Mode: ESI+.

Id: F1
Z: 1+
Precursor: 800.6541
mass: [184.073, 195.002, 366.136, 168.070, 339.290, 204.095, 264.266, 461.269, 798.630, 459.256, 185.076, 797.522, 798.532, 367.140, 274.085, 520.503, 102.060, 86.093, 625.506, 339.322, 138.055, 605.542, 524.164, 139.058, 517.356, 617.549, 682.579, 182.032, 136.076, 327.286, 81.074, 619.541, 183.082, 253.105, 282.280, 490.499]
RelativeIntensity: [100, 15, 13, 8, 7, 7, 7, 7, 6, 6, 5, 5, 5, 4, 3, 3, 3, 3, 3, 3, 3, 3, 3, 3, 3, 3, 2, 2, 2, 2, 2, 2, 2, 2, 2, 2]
ann: [null, null, null, null, null, null, "C18H34N+", null, null, null, null, null, null, null, null, null, null, null, null, null, null, null, null, null, null, null, null, null, null, null, null, null, null, null, null, null]
Interpretation: ether phosphatidylcholine; PC O-38:2; C46H90NO7P; [M+H]+. RT = 490 s

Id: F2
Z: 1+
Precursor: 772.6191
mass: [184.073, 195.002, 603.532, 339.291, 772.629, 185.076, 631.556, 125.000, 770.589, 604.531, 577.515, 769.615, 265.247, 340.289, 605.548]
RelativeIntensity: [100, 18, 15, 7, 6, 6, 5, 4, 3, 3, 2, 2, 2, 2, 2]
ann: [null, null, "C39H71O4+", null, null, null, null, null, null, null, null, null, null, null, null]
Interpretation: [M+H]+ of PC O-36:2, C44H86NO7P (rule-based lipid annotation). RT = 490 s

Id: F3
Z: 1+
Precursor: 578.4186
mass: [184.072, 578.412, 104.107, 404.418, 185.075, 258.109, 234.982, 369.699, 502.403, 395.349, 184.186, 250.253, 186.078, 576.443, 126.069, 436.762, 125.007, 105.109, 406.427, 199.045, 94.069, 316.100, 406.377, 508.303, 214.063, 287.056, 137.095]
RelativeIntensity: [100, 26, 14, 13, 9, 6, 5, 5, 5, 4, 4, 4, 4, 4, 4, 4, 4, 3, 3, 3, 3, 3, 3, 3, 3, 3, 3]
ann: [null, "C30H61NO7P+ (precursor)", "C5H14NO+", null, null, null, null, null, null, "C25H47O3+", null, null, null, null, null, null, null, null, null, null, null, null, null, null, null, null, null]
Interpretation: Fragments are those of a lysophosphatidylcholine. Mass fits LPC 22:1, C30H60NO7P, as [M+H]+. RT = 494 s

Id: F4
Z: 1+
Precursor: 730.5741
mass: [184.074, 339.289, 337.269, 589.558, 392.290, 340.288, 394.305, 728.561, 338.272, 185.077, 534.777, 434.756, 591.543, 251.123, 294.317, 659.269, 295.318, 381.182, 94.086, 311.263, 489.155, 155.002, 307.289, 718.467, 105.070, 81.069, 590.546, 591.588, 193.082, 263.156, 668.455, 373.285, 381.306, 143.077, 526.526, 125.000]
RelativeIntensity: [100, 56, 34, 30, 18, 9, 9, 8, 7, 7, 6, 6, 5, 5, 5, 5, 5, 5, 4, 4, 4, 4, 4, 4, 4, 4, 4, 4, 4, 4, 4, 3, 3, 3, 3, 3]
ann: [null, "C24H37N+•", "C21H37O3+", null, null, null, "C20H45NO4P+", null, null, null, null, null, "C35H76O4P+", null, null, null, null, null, null, null, null, null, null, null, null, null, null, null, null, null, null, null, null, null, null, null]
Interpretation: Ion formula C41H81NO7P+; adduct and structure open. Class: Glycerophospholipids. RT = 496 s

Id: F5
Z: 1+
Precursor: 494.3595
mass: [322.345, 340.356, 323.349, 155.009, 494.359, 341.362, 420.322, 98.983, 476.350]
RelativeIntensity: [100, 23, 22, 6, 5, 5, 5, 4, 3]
ann: ["C22H44N+", "C22H46NO+", null, "C3H8O5P+", "C25H53NO6P+ (precursor)", null, "C22H47NO4P+ (C3H6O2 lost)", null, "C25H51NO5P+ (H2O lost)"]
Interpretation: C25H52NO6P, seen as [M+H]+: LPE O-20:1. The chain is known only by its carbons and double bonds. RT = 500 s

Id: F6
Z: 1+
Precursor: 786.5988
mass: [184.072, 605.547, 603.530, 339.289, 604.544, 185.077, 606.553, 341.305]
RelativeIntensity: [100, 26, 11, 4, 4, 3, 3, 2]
ann: [null, "C39H73O4+", "C39H71O4+", null, null, null, null, null]
Interpretation: Fragments are those of a phosphatidylcholine. Mass fits PC 36:2, C44H84NO8P, as [M+H]+. RT = 521 s

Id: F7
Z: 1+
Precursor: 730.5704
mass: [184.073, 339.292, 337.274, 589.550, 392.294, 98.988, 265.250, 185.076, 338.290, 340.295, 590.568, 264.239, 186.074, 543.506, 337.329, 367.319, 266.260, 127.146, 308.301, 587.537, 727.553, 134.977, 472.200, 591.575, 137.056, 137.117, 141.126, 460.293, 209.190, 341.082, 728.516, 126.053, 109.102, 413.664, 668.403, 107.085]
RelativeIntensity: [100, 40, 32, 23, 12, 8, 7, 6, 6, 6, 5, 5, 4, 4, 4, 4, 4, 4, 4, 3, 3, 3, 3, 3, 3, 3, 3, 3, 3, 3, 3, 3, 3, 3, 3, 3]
ann: [null, "C24H37N+•", "C24H35N+•", "C39H73O3+", "C27H38NO+", null, "C18H33O+", null, null, null, null, null, "C8H12NO4+", null, null, null, null, null, null, null, null, null, null, null, null, null, null, null, null, null, null, null, null, null, null, null]
Interpretation: Ion formula C41H81NO7P+; adduct and structure open. RT = 527 s

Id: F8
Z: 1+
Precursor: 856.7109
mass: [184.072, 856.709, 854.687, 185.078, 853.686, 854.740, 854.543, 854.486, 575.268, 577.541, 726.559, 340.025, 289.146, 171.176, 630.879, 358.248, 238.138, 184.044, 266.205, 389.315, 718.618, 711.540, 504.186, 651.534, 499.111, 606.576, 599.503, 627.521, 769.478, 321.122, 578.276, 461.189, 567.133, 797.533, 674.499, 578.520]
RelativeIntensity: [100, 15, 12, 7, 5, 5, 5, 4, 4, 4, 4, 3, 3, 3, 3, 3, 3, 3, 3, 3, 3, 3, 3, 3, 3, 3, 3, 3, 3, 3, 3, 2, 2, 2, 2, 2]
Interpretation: Lipid: PC O-42:2 (C50H98NO7P, [M+H]+). RT = 529 s

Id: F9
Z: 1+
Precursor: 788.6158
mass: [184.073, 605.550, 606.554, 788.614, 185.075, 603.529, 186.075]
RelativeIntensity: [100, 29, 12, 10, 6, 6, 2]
ann: [null, null, null, "C44H87NO8P+ (precursor)", null, "C39H71O4+", null]
Interpretation: Lipid: PC 36:1 (C44H86NO8P, [M+H]+). Sum composition; the individual chains are not resolved. RT = 533 s

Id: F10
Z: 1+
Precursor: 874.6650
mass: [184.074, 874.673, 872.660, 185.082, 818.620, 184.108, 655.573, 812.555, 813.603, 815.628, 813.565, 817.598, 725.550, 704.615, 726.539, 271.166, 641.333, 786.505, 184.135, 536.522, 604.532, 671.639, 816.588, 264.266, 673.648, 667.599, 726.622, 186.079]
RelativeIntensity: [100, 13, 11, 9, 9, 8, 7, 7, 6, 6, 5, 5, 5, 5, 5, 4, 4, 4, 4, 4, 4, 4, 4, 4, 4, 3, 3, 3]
ann: [null, "C52H93NO7P+ (precursor)", null, null, null, "C6H19NO3P+", "C40H80O4P+", null, null, "C50H88O6P+ (C2H5NO lost)", null, null, null, null, "C41H77NO7P+", null, null, null, null, null, null, null, null, null, null, null, null, null]
Interpretation: [M+H]+ of PC O-44:7, C52H92NO7P (rule-based lipid annotation). Only the total of carbons and double bonds is known. RT = 561 s

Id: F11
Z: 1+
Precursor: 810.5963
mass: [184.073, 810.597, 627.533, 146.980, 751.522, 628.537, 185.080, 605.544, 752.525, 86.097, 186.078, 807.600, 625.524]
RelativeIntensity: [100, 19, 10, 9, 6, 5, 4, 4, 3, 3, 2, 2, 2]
ann: [null, "C44H86NNaO8P+ (precursor)", "C41H71O4+", "C2H5NaO4P+", "C41H77NaO8P+ (C3H9N lost)", null, "C9H13O4+", null, null, null, null, null, null]
Interpretation: Ion formula C44H86NNaO8P+; adduct and structure open. Class: Glycerophospholipids. RT = 568 s

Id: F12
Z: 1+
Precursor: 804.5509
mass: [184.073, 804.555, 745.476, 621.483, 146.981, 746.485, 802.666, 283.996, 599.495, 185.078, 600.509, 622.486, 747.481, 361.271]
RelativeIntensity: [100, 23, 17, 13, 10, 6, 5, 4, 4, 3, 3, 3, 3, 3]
ann: [null, "C46H79NO8P+ (precursor)", "C43H70O8P+ (C3H9N lost)", null, null, null, null, null, null, null, null, null, null, null]
Interpretation: Lipid PC 38:7 (C46H78NO8P, [M+H]+); chains and positions are not fixed. RT = 575 s

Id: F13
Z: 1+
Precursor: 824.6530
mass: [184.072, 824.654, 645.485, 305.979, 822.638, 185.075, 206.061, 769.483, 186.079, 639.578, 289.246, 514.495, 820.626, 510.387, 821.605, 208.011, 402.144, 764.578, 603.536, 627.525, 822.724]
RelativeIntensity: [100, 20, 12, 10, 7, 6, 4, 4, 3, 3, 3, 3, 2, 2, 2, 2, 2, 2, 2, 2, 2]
ann: [null, "C48H91NO7P+ (precursor)", "C36H70O7P+", null, null, null, null, null, null, null, null, null, null, null, null, null, null, null, null, null, null]
Interpretation: [M+H]+ of PC O-40:4, C48H90NO7P (rule-based lipid annotation). RT = 610 s

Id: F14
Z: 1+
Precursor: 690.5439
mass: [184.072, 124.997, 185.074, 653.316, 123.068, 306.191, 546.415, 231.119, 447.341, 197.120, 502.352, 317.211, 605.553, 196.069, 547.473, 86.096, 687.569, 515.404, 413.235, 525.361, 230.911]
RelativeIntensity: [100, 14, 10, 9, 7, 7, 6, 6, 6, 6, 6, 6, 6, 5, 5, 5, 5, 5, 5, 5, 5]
ann: [null, null, null, null, null, null, null, null, null, null, null, "C20H29O3+", null, null, null, "C5H12N+", null, null, null, null, null]
Interpretation: ether phosphatidylcholine; PC O-30:1; C38H76NO7P; [M+H]+. RT = 618 s

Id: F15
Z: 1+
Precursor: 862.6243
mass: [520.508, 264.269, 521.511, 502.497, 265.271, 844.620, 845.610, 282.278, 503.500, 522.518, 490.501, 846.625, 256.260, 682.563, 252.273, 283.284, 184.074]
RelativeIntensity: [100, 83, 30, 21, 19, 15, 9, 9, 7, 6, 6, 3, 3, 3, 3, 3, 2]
ann: ["C34H66NO2+", null, null, "C34H64NO+", null, null, null, "C18H36NO+", null, "C34H68NO2+", null, null, null, null, null, null, null]
Interpretation: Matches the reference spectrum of Hex2Cer 18:1;O2/16:0: C46H87NO13, ion [M+H]+. RT = 632 s

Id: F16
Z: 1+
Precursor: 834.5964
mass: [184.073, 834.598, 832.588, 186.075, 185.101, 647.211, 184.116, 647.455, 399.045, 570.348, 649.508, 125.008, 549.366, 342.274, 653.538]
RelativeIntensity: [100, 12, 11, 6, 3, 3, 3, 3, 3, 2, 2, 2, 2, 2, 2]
ann: [null, "C48H85NO8P+ (precursor)", null, "C8H12NO4+", null, null, null, null, null, null, null, null, null, null, null]
Interpretation: Fragments are those of a phosphatidylcholine. Mass fits PC 40:6, C48H84NO8P, as [M+H]+. RT = 639 s

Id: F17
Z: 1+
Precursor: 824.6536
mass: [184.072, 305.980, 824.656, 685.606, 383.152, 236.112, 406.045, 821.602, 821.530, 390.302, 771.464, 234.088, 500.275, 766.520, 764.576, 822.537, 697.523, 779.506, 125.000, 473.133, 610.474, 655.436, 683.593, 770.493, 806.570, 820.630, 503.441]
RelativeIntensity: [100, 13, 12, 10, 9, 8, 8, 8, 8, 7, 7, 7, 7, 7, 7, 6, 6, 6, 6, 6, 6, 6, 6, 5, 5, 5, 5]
ann: [null, null, "C48H91NO7P+ (precursor)", "C45H81O4+", null, null, null, null, null, null, null, null, "C25H43NO7P+", null, null, null, null, null, null, null, "C32H69NO7P+", null, "C45H79O4+", null, null, null, "C33H59O3+"]
Interpretation: Level 3: PC O-40:4 | C48H90NO7P | [M+H]+. RT = 643 s

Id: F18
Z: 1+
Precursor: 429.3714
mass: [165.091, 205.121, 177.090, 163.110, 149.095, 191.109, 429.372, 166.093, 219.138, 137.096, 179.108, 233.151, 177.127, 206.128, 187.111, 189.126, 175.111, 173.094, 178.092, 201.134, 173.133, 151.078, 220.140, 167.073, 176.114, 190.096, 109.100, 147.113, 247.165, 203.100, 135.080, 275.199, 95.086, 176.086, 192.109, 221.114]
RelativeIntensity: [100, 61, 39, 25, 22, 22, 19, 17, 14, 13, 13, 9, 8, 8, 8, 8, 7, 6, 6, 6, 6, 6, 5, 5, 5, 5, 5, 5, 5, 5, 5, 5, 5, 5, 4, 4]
ann: ["C10H13O2+", "C13H17O2+", "C11H13O2+", "C11H15O+", "C10H13O+", null, "C29H49O2+ (precursor)", null, null, null, null, "C15H21O2+", "C12H17O+", null, "C13H15O+", "C13H17O+", "C12H15O+", "C12H13O+", null, null, null, null, null, null, null, null, "C8H13+", null, null, null, "C9H11O+", "C18H27O2+", null, null, null, null]
Interpretation: Ion formula C29H49O2+; adduct and structure open. RT = 651 s.
Chance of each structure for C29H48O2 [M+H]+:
- Cc1c(C)c2c(c(C)c1O)CCC(C)(C=CCC(C)CCCC(C)CCCC(C)C)O2: 0.26
- something else: 0.74

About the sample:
Source: Homo sapiens
Acquired on: maXis
Preparation in this study: Sputum extracted with ethyl acetate then methanol, diluted in methanol with ampicillin internal standard; Bruker maXis Impact II LC-MS/MS, Kinetex C18 UPLC column, 14 min water-acetonitrile gradient.
Sample: clinical group: cystic fibrosis; extract: ethyl acetate and methanol; material: sputum; method: Bruker maXis Impact II, C18 reversed-phase LC-MS/MS
Study: Longitudinal CF Sputum Samples
MassIVE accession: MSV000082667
